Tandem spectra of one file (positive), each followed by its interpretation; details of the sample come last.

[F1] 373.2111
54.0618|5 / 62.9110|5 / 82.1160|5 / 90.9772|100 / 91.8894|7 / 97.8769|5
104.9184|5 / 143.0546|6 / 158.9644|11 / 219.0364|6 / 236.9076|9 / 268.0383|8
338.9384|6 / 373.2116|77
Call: No confident match or formula. RT = 6.5 min

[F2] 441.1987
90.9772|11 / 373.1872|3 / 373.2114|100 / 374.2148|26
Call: Unassigned. RT = 6.5 min

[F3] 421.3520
57.0707|28 C4H9+ / 71.0862|28 C5H11+ / 80.9484|12 / 82.9456|6 / 85.1017|12 C6H13+ / 89.0603|100
90.9773|16 / 91.8880|4 / 133.0860|45 / 151.0963|5 C6H15O4+ / 158.9639|8 / 180.9896|7
195.1227|13 C8H19O5+ / 239.1488|12 C10H23O6+
Call: Likely formula C23H48O6 ([M+H]+, ion C23H49O6+). RT = 6.3 min.
Ranked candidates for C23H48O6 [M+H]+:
- 2-[2-[2-[2-(2-tridecoxyethoxy)ethoxy]ethoxy]ethoxy]ethanol, CCCCCCCCCCCCCOCCOCCOCCOCCOCCO (0.48)
- none of these (0.52)

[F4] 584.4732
57.0707|41 C4H9+ / 71.0862|40 C5H11+ / 73.0654|5 C4H9O+ / 85.1017|33 C6H13+ / 87.0446|11 C4H7O2+ / 89.0602|100 C4H9O2+
90.0636|6 / 103.0393|16 C4H7O3+ / 117.0912|8 C6H13O2+ / 131.0705|5 C6H11O3+ / 133.0860|57 C6H13O3+ / 134.0896|5
177.1121|16 C8H17O4+ / 371.2270|5
Call: Likely formula C30H62O9 ([M+NH4]+, ion C30H66NO9+). Class: Organooxygen compounds. RT = 6.2 min.
Ranked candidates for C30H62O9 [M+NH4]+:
- CCCCCCCCCCCCCCOCCOCCOCCOCCOCCOCCOCCOCCO (0.50)
- none of these (0.50)

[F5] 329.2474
67.0550|19 C5H7+ / 81.0705|30 C6H9+ / 91.0547|19 C7H7+ / 93.0704|33 C7H9+ / 107.0859|20 C8H11+ / 109.1015|20 C8H13+
119.0857|24 C9H11+ / 121.1014|28 C9H13+ / 131.0856|24 C10H11+ / 133.1012|24 C10H13+ / 145.1012|18 C11H13+ / 173.1324|20 C13H17+
175.1483|21 C13H19+ / 329.2473|100 C22H33O2+ precursor
Call: Ion formula C22H33O2+; adduct and structure open. Class: Fatty Acyls. RT = 6.5 min

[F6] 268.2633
55.0551|25 C4H7+ / 57.0707|36 C4H9+ / 69.0706|52 C5H9+ / 71.0862|20 C5H11+ / 81.0705|30 C6H9+ / 83.0861|67 C6H11+
95.0860|31 C7H11+ / 97.1016|60 C7H13+ / 100.0761|21 C5H10NO+ / 114.0916|24 C6H12NO+ / 135.1167|27 C10H15+ / 233.2263|40 C17H29+ loss of H2O + NH3
251.2366|22 C17H31O+ loss of NH3 / 268.2635|100 C17H34NO+ precursor
Call: Ion formula C17H34NO+; adduct and structure open. Class: Fatty Acyls. RT = 6.3 min

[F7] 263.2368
67.0549|45 C5H7+ / 80.9484|16 / 81.0704|60 C6H9+ / 91.8875|25 / 95.0860|60 C7H11+ / 109.1015|40 C8H13+
121.1013|16 C9H13+ / 123.1169|22 C9H15+ / 128.9536|29 / 133.1013|13 C10H13+ / 147.1168|11 C11H15+ / 151.1479|11 C11H19+
245.2266|22 C18H29+ loss of H2O / 263.2369|100 C18H31O+ precursor
Call: Ion formula C18H31O+; adduct and structure open. RT = 6.2 min

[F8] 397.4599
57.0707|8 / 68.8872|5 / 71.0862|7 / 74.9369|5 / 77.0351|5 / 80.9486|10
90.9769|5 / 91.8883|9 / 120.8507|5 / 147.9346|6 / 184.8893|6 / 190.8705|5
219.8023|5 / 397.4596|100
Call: No confident match or formula. RT = 6.4 min

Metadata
Species: Homo sapiens
Instrument: Q Exactive
Study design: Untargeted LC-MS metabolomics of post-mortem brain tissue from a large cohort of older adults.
Sample metadata: material: brain tissue
Project: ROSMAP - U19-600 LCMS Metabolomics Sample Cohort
